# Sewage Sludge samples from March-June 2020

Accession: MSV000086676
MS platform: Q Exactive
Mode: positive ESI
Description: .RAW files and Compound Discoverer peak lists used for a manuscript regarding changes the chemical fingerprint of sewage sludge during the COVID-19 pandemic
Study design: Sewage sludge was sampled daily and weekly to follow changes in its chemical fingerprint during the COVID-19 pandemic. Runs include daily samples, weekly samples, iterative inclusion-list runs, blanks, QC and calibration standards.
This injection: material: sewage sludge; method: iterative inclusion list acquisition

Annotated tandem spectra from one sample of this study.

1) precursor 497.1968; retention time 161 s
strong [>33%]: 138.0548 [C7H8NO2+], 126.0550 [C6H8NO2+], 204.0862 [C8H14NO5+ HexNAc oxonium]. medium [8-33%]: 168.0652 [C8H10NO3+], 186.0762 [C8H12NO4+], 144.0653 [C6H10NO3+], 84.0451 [C4H6NO+]. weak [<8%]: 98.0604 [C5H8NO+], 222.0972, 479.1849.
Call: Level 2: (NAG)(NAM)-None | C19H32N2O13 | [M+H]+ | C(O)C1OC(OC2C(CO)OC(O)C(NC(C)=O)C2OC(C)C(=O)O)C(NC(C)=O)C(O)C1O

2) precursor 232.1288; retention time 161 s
strong [>33%]: 152.0704 [C8H10NO2+ (CH8N2O2 lost)], 198.0757, 173.0920 [C7H13N2O3+ (C2H5NO lost)], 127.0866 [C6H11N2O+], 215.1021, 87.0559 [C3H7N2O+]. medium [8-33%]: 72.0815 [C4H10N+], 186.1234 [C8H16N3O2+ (CH2O2 lost)], 118.0864 [C5H12NO2+], 169.0971 [C8H13N2O2+ (CH5NO2 lost)].
Call: Likely formula C9H17N3O4 ([M+H]+, ion C9H18N3O4+). Class: Carboxylic acids and derivatives.
Ranked candidates for C9H17N3O4 [M+H]+: Asn-Val, CC(C)C(NC(=O)C(N)CC(N)=O)C(=O)O (32%); none of these (68%)

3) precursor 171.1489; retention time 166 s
strong [>33%]: 171.1490 [C9H19N2O+ precursor], 72.0451 [C3H6NO+ (C6H13N lost)], 89.0713 [C3H9N2O+ (C6H10 lost)]. medium [8-33%]: 69.0705 [C5H9+], 72.0815 [C4H10N+ (C5H9NO lost)], 153.1279, 83.0861 [C6H11+ (C3H8N2O lost)]. weak [<8%]: 95.0859 [C7H11+ (C2H8N2O lost)], 127.8622, 89.0668.
Call: Likely formula C9H18N2O ([M+H]+, ion C9H19N2O+).
Ranked candidates for C9H18N2O [M+H]+: 3-Cyclohexyl-1,1-dimethylurea, CN(C)C(=O)NC1CCCCC1 (25%); none of these (75%)

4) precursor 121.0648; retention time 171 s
strong [>33%]: 121.0649 [C8H9O+ precursor]. medium [8-33%]: 93.0703 [C7H9+ (CO lost)], 103.0545 [C8H7+ (H2O lost)], 91.0547 [C7H7+ (CH2O lost)], 95.0496 [C6H7O+ (C2H2 lost)]. weak [<8%]: 105.0451, 53.0395, 77.0391.
Call: The ion is C8H9O+.

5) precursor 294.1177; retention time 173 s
strong [>33%]: 138.0548 [C7H8NO2+], 126.0549 [C6H8NO2+]. medium [8-33%]: 144.0653 [C6H10NO3+], 168.0652 [C8H10NO3+], 186.0758 [C8H12NO4+], 276.1075 [C11H18NO7+ (H2O lost)], 84.0450 [C4H6NO+]. weak [<8%]: 98.0605 [C5H8NO+], 96.0448 [C5H6NO+], 109.0284 [C6H5O2+].
Call: C11H19NO8, seen as [M+H]+. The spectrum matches N-Acetylmuramic Acid, C(O)C1OC(O)C(NC(C)=O)C(OC(C)C(=O)O)C1O (MSI level 2).

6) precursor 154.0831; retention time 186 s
strong [>33%]: 108.0810 [C7H10N+ (CH2O2 lost)], 154.0859 [C8H12NO2+ precursor]. medium [8-33%]: 126.0913 [C7H12NO+ (CO lost)], 136.0756 [C8H10NO+ (H2O lost)], 91.0545 [C7H7+ (CH5NO2 lost)], 130.9817. weak [<8%]: 81.0707 [C6H9+ (C2H3NO2 lost)], 93.0581, 118.9429, 94.1158.
Call: The ion is C8H12NO2+.

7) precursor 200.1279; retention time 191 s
strong [>33%]: 128.0706 [C6H10NO2+ (C4H8O lost)]. medium [8-33%]: 200.1278 [C10H18NO3+ precursor], 131.9741. weak [<8%]: 113.9642, 82.0658 [C5H8N+], 154.1221.
Call: Likely formula C10H17NO3 ([M+H]+, ion C10H18NO3+). Class: Carboxylic acids and derivatives.
Ranked candidates for C10H17NO3 [M+H]+: CCC(=O)CC1CCCC(C(=O)O)N1 (in silico) (14%); none of these (86%)

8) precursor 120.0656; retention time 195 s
strong [>33%]: 74.0607 [C3H8NO+ (CH2O2 lost)], 56.0504 [C3H6N+ (CH2O2 + H2O lost)]. medium [8-33%]: 102.0551 [C4H8NO2+ (H2O lost)], 120.0656 [C4H10NO3+ precursor]. weak [<8%]: 57.0343 [C3H5O+ (CH5NO2 lost)], 96.9954, 83.0275.
Call: Likely formula C4H9NO3 ([M+H]+, ion C4H10NO3+).

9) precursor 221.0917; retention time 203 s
strong [>33%]: 175.0862 [C10H11N2O+ (CH2O2 lost)], 158.0597 [C10H8NO+ (CH5NO2 lost)], 157.0755 [C10H9N2+ (CH2O2 + H2O lost)], 130.0651 [C9H8N+ (C2H5NO3 lost)]. medium [8-33%]: 203.0809, 221.0926 [C11H13N2O3+ precursor], 132.0445 [C8H6NO+ (C3H7NO2 lost)], 204.0660 [C11H10NO3+ (NH3 lost)]. weak [<8%]: 164.0163, 169.1832.
Call: Likely formula C11H12N2O3 ([M+H]+, ion C11H13N2O3+).
Ranked candidates for C11H12N2O3 [M+H]+: Oxindolylalanine, NC(CC1C(=O)Nc2ccccc21)C(=O)O (57%); O=C(O)C1CC2c3ccccc3NOC2N1 (4%); 2-(3-amino-2-oxo-3,4-dihydro-1H-quinolin-4-yl)acetic acid, NC1C(=O)Nc2ccccc2C1CC(=O)O (4%); O=C(O)C1CC2(O)c3ccccc3NC2N1 (3%); none of these (32%)

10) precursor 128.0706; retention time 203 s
strong [>33%]: 82.0657 [C5H8N+ (CH2O2 lost)], 128.0703 [C6H10NO2+ precursor]. medium [8-33%]: 111.0273, 86.0605 [C4H8NO+ (C2H2O lost)], 100.0761 [C5H10NO+ (CO lost)], 83.0497 [C5H7O+ (CH3NO lost)], 111.0918, 55.0552 [C4H7+ (C2H3NO2 lost)]. weak [<8%]: 72.0814 [C4H10N+ (C2O2 lost)], 99.9001.
Call: The ion is C6H10NO2+.
Ranked candidates: O=C(O)C1=NCCCC1 as [M+H]+ (30%); Isoguvacine, O=C(O)C1=CCNCC1 as [M+H]+ (7%); O=C(O)C1CCC(O)CN1 as [M+H-H2O]+ (4%); 4-Methylene-proline, C=C1CNC(C(=O)O)C1 as [M+H]+ (4%); none of these (55%)

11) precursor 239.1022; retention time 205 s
strong [>33%]: 136.0755 [C8H10NO+ tyrosine immonium], 182.0809 [C9H12NO3+ (C2H3NO lost)], 165.0545 [C9H9O3+ (*C(Cc1ccc(O)cc1)C(=O)O)]. medium [8-33%]: 193.0973 [C10H13N2O2+ (CH2O2 lost)], 123.0441 [C7H7O2+], 239.1013 [C11H15N2O4+ precursor]. weak [<8%]: 119.0500 [C8H7O+], 147.0440 [C9H7O2+ (C2H8N2O2 lost)], 118.8451, 226.0968.
Call: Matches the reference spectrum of Gly-Tyr. Formula C11H14N2O4, ion [M+H]+, structure NCC(O)=NC(Cc1ccc(O)cc1)C(=O)O.

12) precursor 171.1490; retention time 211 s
strong [>33%]: 171.1488 [C9H19N2O+ precursor], 89.0716 [C3H9N2O+ (C6H10 lost)], 72.0451 [C3H6NO+ (C6H13N lost)]. medium [8-33%]: 83.0861 [C6H11+ (C3H8N2O lost)], 69.0707 [C5H9+], 135.1165, 55.0552 [C4H7+], 97.0655 [C6H9O+ (C3H10N2 lost)], 142.0420. weak [<8%]: 72.0815 [C4H10N+ (C5H9NO lost)].
Call: Likely formula C9H18N2O ([M+H]+, ion C9H19N2O+).
Ranked candidates for C9H18N2O [M+H]+: 3-Cyclohexyl-1,1-dimethylurea, CN(C)C(=O)NC1CCCCC1 (41%); none of these (59%)

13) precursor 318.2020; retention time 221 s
strong [>33%]: 86.0970 [C5H12N+], 72.0815 [C4H10N+]. medium [8-33%]: 157.1333 [C8H17N2O+], 171.1491 [C9H19N2O+], 199.1440 [C10H19N2O2+], 185.1278. weak [<8%]: 143.1183 [C7H15N2O+], 130.0498 [C5H8NO3+], 205.0827 [C7H13N2O5+], 148.0601 [C5H10NO4+].
Call: Likely formula C14H27N3O5 ([M+H]+, ion C14H28N3O5+).

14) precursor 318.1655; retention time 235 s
strong [>33%]: 86.0970 [C5H12N+]. medium [8-33%]: 72.0816 [C4H10N+], 143.1178 [C7H15N2O+], 102.0554 [C4H8NO2+], 173.0919 [C7H13N2O3+], 185.1649 [C10H21N2O+], 157.1335 [C8H17N2O+], 84.0447 [C4H6NO+], 171.1126 [C8H15N2O2+], 148.0605 [C5H10NO4+].
Call: Likely formula C13H23N3O6 ([M+H]+, ion C13H24N3O6+).

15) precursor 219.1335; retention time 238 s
strong [>33%]: 60.0453 [C2H6NO+], 132.1019 [C6H14NO2+ (C3H5NO2 lost)], 86.0970 [C5H12N+], 173.1283 [C8H17N2O2+ (CH2O2 lost)], 219.1337 [C9H19N2O4+ precursor]. medium [8-33%]: 201.1227. weak [<8%]: 128.1070 [C7H14NO+ (C2H5NO3 lost)], 87.0557 [C3H7N2O+], 105.0665 [C3H9N2O2+], 172.0963 [C8H14NO3+ (CH5NO lost)].
Call: Neutral formula C9H18N2O4 ([M+H]+); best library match Serylleucine, SMILES CC(C)CC(NC(=O)C(N)CO)C(=O)O. Stereochemistry is not determined.

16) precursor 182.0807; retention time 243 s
strong [>33%]: 182.0810 [C9H12NO3+ precursor], 136.0756 [C8H10NO+ (CH2O2 lost)], 110.0599 [C6H8NO+ (C3H4O2 lost)]. medium [8-33%]: 84.0813 [C5H10N+ (C4H2O3 lost)], 165.0553 [C9H9O3+ (NH3 lost)], 119.0494 [C8H7O+ (CH5NO2 lost)], 154.0866 [C8H12NO2+ (CO lost)], 123.0445 [C7H7O2+ (C2H5NO lost)]. weak [<8%]: 164.0710 [C9H10NO2+ (H2O lost)], 142.1016.
Call: Likely formula C9H11NO3 ([M+H]+, ion C9H12NO3+).
Ranked candidates for C9H11NO3 [M+H]+: Tyrosine, NC(Cc1ccc(O)cc1)C(=O)O (11%); (4-aminophenyl) 2-hydroxypropanoate, CC(O)C(=O)Oc1ccc(N)cc1 (5%); none of these (84%)

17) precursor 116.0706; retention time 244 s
strong [>33%]: 70.0659 [C4H8N+ pyrrolinium (proline/pyrrolidine immonium)], 116.0707 [C5H10NO2+ precursor]. medium [8-33%]: 92.9485. weak [<8%]: 110.9589, 74.9382, 98.0605, 93.0373.
Call: Proline, O=C(O)C1CCCN1; C5H9NO2, [M+H]+. No standard was run.
Ranked candidates for C5H9NO2 [M+H]+: Proline, O=C(O)C1CCCN1 (97%); none of these (3%)

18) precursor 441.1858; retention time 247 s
strong [>33%]: 138.0548 [C7H8NO2+], 276.1075 [C11H18NO7+], 120.0809 [C8H10N+]. medium [8-33%]: 186.0759 [C8H12NO4+], 144.0654 [C6H10NO3+], 168.0653 [C8H10NO3+], 166.0862 [C9H12NO2+], 126.0549 [C6H8NO2+]. weak [<8%]: 98.0604 [C5H8NO+], 96.0446 [C5H6NO+].
Call: Likely formula C20H28N2O9 ([M+H]+, ion C20H29N2O9+).

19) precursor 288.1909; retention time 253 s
strong [>33%]: 86.0969 [C5H12N+], 185.1647 [C10H21N2O+]. medium [8-33%]: 72.0815 [C4H10N+], 175.1078 [C7H15N2O3+], 213.1596 [C11H21N2O2+ (C2H5NO2 lost)]. weak [<8%]: 263.7633, 109.9134, 99.8963.
Call: Likely formula C13H25N3O4 ([M+H]+, ion C13H26N3O4+). Class: Polypeptides.
Ranked candidates for C13H25N3O4 [M+H]+: Ile-Val-Gly, CCC(C)C(N)C(=O)NC(C(=O)NCC(=O)O)C(C)C (43%); Val-Ile-Gly, CCC(C)C(NC(=O)C(N)C(C)C)C(=O)NCC(=O)O (4%); none of these (53%)

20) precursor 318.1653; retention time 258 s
strong [>33%]: 86.0970 [C5H12N+]. medium [8-33%]: 143.1180 [C7H15N2O+], 72.0814 [C4H10N+], 148.0606 [C5H10NO4+], 225.1233 [C11H17N2O3+ (C2H7NO3 lost)], 197.1277, 215.1389 [C10H19N2O3+], 84.0451 [C4H6NO+]. weak [<8%]: 185.1644 [C10H21N2O+], 102.0547 [C4H8NO2+].
Call: Likely formula C13H23N3O6 ([M+H]+, ion C13H24N3O6+).

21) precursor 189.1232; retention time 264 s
strong [>33%]: 86.0970 [C5H12N+], 143.1178 [C7H15N2O+ (CH2O2 lost)], 132.1018 [C6H14NO2+ (C2H3NO lost)]. medium [8-33%]: 75.0560 [C2H7N2O+]. weak [<8%]: 189.1231 [C8H17N2O3+ precursor], 69.0707.
Call: Likely formula C8H16N2O3 ([M+H]+, ion C8H17N2O3+).
Ranked candidates for C8H16N2O3 [M+H]+: Gly-Ile, CCC(C)C(NC(=O)CN)C(=O)O (16%); Gly-Leu, CC(C)CC(NC(=O)CN)C(=O)O (12%); none of these (72%)

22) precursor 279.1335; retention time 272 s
strong [>33%]: 136.0755 [C8H10NO+ tyrosine immonium], 116.0707 [C5H10NO2+ (*N1CCCC1C(=O)O)]. medium [8-33%]: 279.1334 [C14H19N2O4+ precursor], 70.0659 [C4H8N+ pyrrolinium (proline/pyrrolidine immonium)], 119.0492 [C8H7O+]. weak [<8%]: 91.0547 [C7H7+ benzyl/tropylium], 114.0551 [C5H8NO2+ (*N1CCCC1C(=O)O)], 147.0437 [C9H7O2+], 262.1076 [C14H16NO4+ (NH3 lost)].
Call: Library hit: tyrosyl-proline; C14H18N2O4; [M+H]+; NC(Cc1ccc(O)cc1)C(=O)N1CCCC1C(=O)O.

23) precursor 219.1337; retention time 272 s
strong [>33%]: 60.0452 [C2H6NO+], 132.1018 [C6H14NO2+ (C3H5NO2 lost)], 86.0971 [C5H12N+], 173.1281 [C8H17N2O2+ (CH2O2 lost)]. medium [8-33%]: 219.1334 [C9H19N2O4+ precursor], 70.0658 [C4H8N+], 201.1227. weak [<8%]: 87.0557 [C3H7N2O+], 163.0307, 203.8141.
Call: Level 2: Serylleucine | C9H18N2O4 | [M+H]+ | O=C(NC(CC(C)C)C(=O)O)C(N)CO No standard was run, so an isomer is possible.

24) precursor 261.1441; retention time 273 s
strong [>33%]: 197.1283 [C10H17N2O2+ (CH2O2 + H2O lost)], 86.0970 [C5H12N+], 84.0450 [C4H6NO+], 243.1330, 132.1019 [C6H14NO2+]. medium [8-33%]: 129.0659 [C5H9N2O2+], 102.0553 [C4H8NO2+], 243.1539. weak [<8%]: 198.1322, 225.1231 [C11H17N2O3+ (2 H2O lost)].
Call: Likely formula C11H20N2O5 ([M+H]+, ion C11H21N2O5+).
Ranked candidates for C11H20N2O5 [M+H]+: glutamylisoleucine, CCC(C)C(NC(=O)C(N)CCC(=O)O)C(=O)O (43%); Glu-Leu, CC(C)CC(NC(=O)C(N)CCC(=O)O)C(=O)O (3%); gamma-Glu-Ile, CCC(C)C(NC(=O)CCC(N)C(=O)O)C(=O)O (3%); none of these (51%)

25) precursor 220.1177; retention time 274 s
strong [>33%]: 90.0554 [C3H8NO2+], 220.1176 [C9H18NO5+ precursor], 202.1071 [C9H16NO4+ (H2O lost)]. medium [8-33%]: 184.0966 [C9H14NO3+ (2 H2O lost)], 116.0344 [C4H6NO3+ (*C(=O)NCCC(=O)O)], 124.0757 [C7H10NO+ (C2H8O4 lost)], 85.0654 [C5H9O+], 103.0757 [C5H11O2+ (*C(O)C(C)(C)CO)]. weak [<8%]: 72.0451 [C3H6NO+], 98.0240 [C4H4NO2+].
Call: Neutral formula C9H17NO5 ([M+H]+); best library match pantothenic acid, SMILES CC(C)(CO)C(O)C(=O)NCCC(=O)O.

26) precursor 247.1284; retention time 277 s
strong [>33%]: 116.0708 [C5H10NO2+], 104.0532. medium [8-33%]: 56.0504 [C3H6N+], 86.0970 [C5H12N+], 70.0659 [C4H8N+], 201.1231 [C9H17N2O3+ (CH2O2 lost)], 88.0399 [C3H6NO2+], 132.1019 [C6H14NO2+], 61.0115, 199.1074 [C9H15N2O3+ (CH4O2 lost)].
Call: Likely formula C10H18N2O5 ([M+H]+, ion C10H19N2O5+).
Ranked candidates for C10H18N2O5 [M+H]+: aspartylleucine, CC(C)CC(NC(=O)C(N)CC(=O)O)C(=O)O (17%); Asp-Ile, CCC(C)C(NC(=O)C(N)CC(=O)O)C(=O)O (16%); none of these (67%)

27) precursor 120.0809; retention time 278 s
strong [>33%]: 120.0809 [C8H10N+ precursor]. medium [8-33%]: 103.0546 [C8H7+ (NH3 lost)], 74.0607. weak [<8%]: 92.0499 [C6H6N+ (C2H4 lost)], 56.0503 [C3H6N+ (C5H4 lost)], 93.0703 [C7H9+ (HCN lost)], 102.0551.
Call: The ion is C8H10N+.

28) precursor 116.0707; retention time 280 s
strong [>33%]: 70.0659 [C4H8N+ pyrrolinium (proline/pyrrolidine immonium)], 116.0706 [C5H10NO2+ precursor]. medium [8-33%]: 92.9485. weak [<8%]: 74.9382, 110.9586, 93.0370, 98.0968, 98.0604.
Call: Proline, O=C(O)C1CCCN1; C5H9NO2, [M+H]+. No standard was run.
Ranked candidates for C5H9NO2 [M+H]+: Proline, O=C(O)C1CCCN1 (97%); none of these (3%)

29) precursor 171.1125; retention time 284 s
strong [>33%]: 86.0970 [C5H12N+ (C3H3NO2 lost)], 143.1179 [C7H15N2O+ (CO lost)]. medium [8-33%]: 89.0714 [C3H9N2O+ (C5H6O lost)], 72.0452 [C3H6NO+ (C5H9NO lost)], 55.0551 [C4H7+], 69.0706 [C5H9+]. weak [<8%]: 83.0863 [C6H11+ (C2H4N2O2 lost)], 135.1168, 74.8958, 67.0550.
Call: The ion is C8H15N2O2+.
Ranked candidates: Gly-Ile, CCC(C)C(NC(=O)CN)C(=O)O as [M+H-H2O]+ (30%); CCC(C)C1NC(=O)CNC1=O as [M+H]+ (7%); Gly-Leu, CC(C)CC(NC(=O)CN)C(=O)O as [M+H-H2O]+ (3%); none of these (60%)

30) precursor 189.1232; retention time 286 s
strong [>33%]: 86.0970 [C5H12N+], 132.1018 [C6H14NO2+ (C2H3NO lost)], 143.1178 [C7H15N2O+ (CH2O2 lost)]. weak [<8%]: 189.1232 [C8H17N2O3+ precursor].
Call: Likely formula C8H16N2O3 ([M+H]+, ion C8H17N2O3+).
Ranked candidates for C8H16N2O3 [M+H]+: Gly-Ile, CCC(C)C(NC(=O)CN)C(=O)O (16%); Gly-Leu, CC(C)CC(NC(=O)CN)C(=O)O (12%); none of these (72%)

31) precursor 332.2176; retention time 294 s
strong [>33%]: 86.0971 [C5H12N+], 185.1645 [C10H21N2O+], 72.0815 [C4H10N+]. medium [8-33%]: 213.1594 [C11H21N2O2+]. weak [<8%]: 219.1336 [C9H19N2O4+], 240.1623, 180.8402, 189.2137, 108.0336, 188.2309.
Call: Likely formula C15H29N3O5 ([M+H]+, ion C15H30N3O5+).
Ranked candidates for C15H29N3O5 [M+H]+: Leu-Val-Thr, CC(C)CC(N)C(=O)NC(C(=O)NC(C(=O)O)C(C)O)C(C)C (9%); Ile-Val-Thr, CCC(C)C(N)C(=O)NC(C(=O)NC(C(=O)O)C(C)O)C(C)C (3%); none of these (88%)

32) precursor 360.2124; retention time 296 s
strong [>33%]: 86.0971 [C5H12N+], 72.0816 [C4H10N+], 185.1644 [C10H21N2O+], 213.1583. medium [8-33%]: 261.1440, 360.2119 [C16H30N3O6+ precursor], 148.0603 [C5H10NO4+]. weak [<8%]: 185.8265, 157.8082, 101.8669.
Call: Likely formula C16H29N3O6 ([M+H]+, ion C16H30N3O6+).
Ranked candidates for C16H29N3O6 [M+H]+: Ile-Val-Glu, CCC(C)C(N)C(=O)NC(C(=O)NC(CCC(=O)O)C(=O)O)C(C)C (48%); Leu-Val-Glu, CC(C)CC(N)C(=O)NC(C(=O)NC(CCC(=O)O)C(=O)O)C(C)C (6%); Val-Ile-Glu, CCC(C)C(NC(=O)C(N)C(C)C)C(=O)NC(CCC(=O)O)C(=O)O (4%); none of these (42%)

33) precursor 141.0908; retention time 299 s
strong [>33%]: 97.0652 [C6H9O+ (C2H4O lost)], 95.0860 [C7H11+ (CH2O2 lost)]. medium [8-33%]: 113.0962 [C7H13O+ (CO lost)], 141.0909 [C8H13O2+ precursor], 71.0498 [C4H7O+ (C4H6O lost)], 118.9677, 81.0704 [C6H9+ (C2H4O2 lost)], 117.9663, 67.0552 [C5H7+ (C3H6O2 lost)], 95.0493 [C6H7O+ (C2H6O lost)].
Call: The ion is C8H13O2+.

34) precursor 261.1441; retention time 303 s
strong [>33%]: 86.0970 [C5H12N+], 243.1333, 132.1019 [C6H14NO2+], 197.1283 [C10H17N2O2+ (CH2O2 + H2O lost)], 84.0450 [C4H6NO+]. medium [8-33%]: 102.0555 [C4H8NO2+], 244.0852. weak [<8%]: 239.9192, 160.0484, 126.0554 [C6H8NO2+].
Call: Likely formula C11H20N2O5 ([M+H]+, ion C11H21N2O5+).
Ranked candidates for C11H20N2O5 [M+H]+: glutamylisoleucine, CCC(C)C(NC(=O)C(N)CCC(=O)O)C(=O)O (43%); Glu-Leu, CC(C)CC(NC(=O)C(N)CCC(=O)O)C(=O)O (3%); gamma-Glu-Ile, CCC(C)C(NC(=O)CCC(N)C(=O)O)C(=O)O (3%); none of these (51%)

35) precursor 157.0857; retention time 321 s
strong [>33%]: 97.0652 [C6H9O+ (C2H4O2 lost)], 139.0389. medium [8-33%]: 139.0754 [C8H11O2+ (H2O lost)], 157.0854 [C8H13O3+ precursor], 53.9399, 72.0815, 111.0807 [C7H11O+ (CH2O2 lost)], 126.9556, 144.9661, 55.0187 [C3H3O+].
Call: The ion is C8H13O3+.
Ranked candidates for C8H12O3 [M+H]+: acetyl (E)-hex-3-enoate, CCC=CCC(=O)OC(C)=O (5%); [(E)-4-hydroxybut-2-enyl] cyclopropanecarboxylate, O=C(OCC=CCO)C1CC1 (4%); CC=CC(=O)OCC=CCO (in silico) (4%); none of these (87%)

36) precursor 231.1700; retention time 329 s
strong [>33%]: 72.0815 [C4H10N+], 86.0970 [C5H12N+]. medium [8-33%]: 231.1701 [C11H23N2O3+ precursor]. weak [<8%]: 132.1019 [C6H14NO2+ (C5H9NO lost)], 185.1647 [C10H21N2O+ (CH2O2 lost)], 55.0552 [C4H7+], 118.0864.
Call: C11H22N2O3, seen as [M+H]+. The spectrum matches ValylIsoleucine, CCC(C)C(NC(=O)C(N)C(C)C)C(=O)O (MSI level 2). Isomers are not excluded.

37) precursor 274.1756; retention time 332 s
strong [>33%]: 72.0815 [C4H10N+]. medium [8-33%]: 175.1072 [C7H15N2O3+ (C5H9NO lost)], 129.1021 [C6H13N2O+], 55.0551 [C4H7+], 86.0971 [C5H12N+], 132.1025 [C6H14NO2+], 210.8828, 157.0968 [C7H13N2O2+]. weak [<8%]: 112.8427, 78.0060.
Call: Likely formula C12H23N3O4 ([M+H]+, ion C12H24N3O4+).
Ranked candidates for C12H23N3O4 [M+H]+: Val-Gly-Val, CC(C)C(N)C(=O)NCC(=O)NC(C(=O)O)C(C)C (50%); none of these (50%)

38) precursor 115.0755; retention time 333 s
strong [>33%]: 69.0706 [C5H9+ (CH2O2 lost)]. medium [8-33%]: 55.9353, 73.0655 [C4H9O+ (C2H2O lost)], 115.0753 [C6H11O2+ precursor], 97.0651 [C6H9O+ (H2O lost)]. weak [<8%]: 91.9486, 72.9379, 90.9482, 87.0447 [C4H7O2+ (C2H4 lost)], 57.0344 [C3H5O+ (C3H6O lost)].
Call: Likely formula C6H10O2 ([M+H]+, ion C6H11O2+).
Ranked candidates for C6H10O2 [M+H]+: Caprolactone, O=C1CCCCCO1 (26%); none of these (74%)
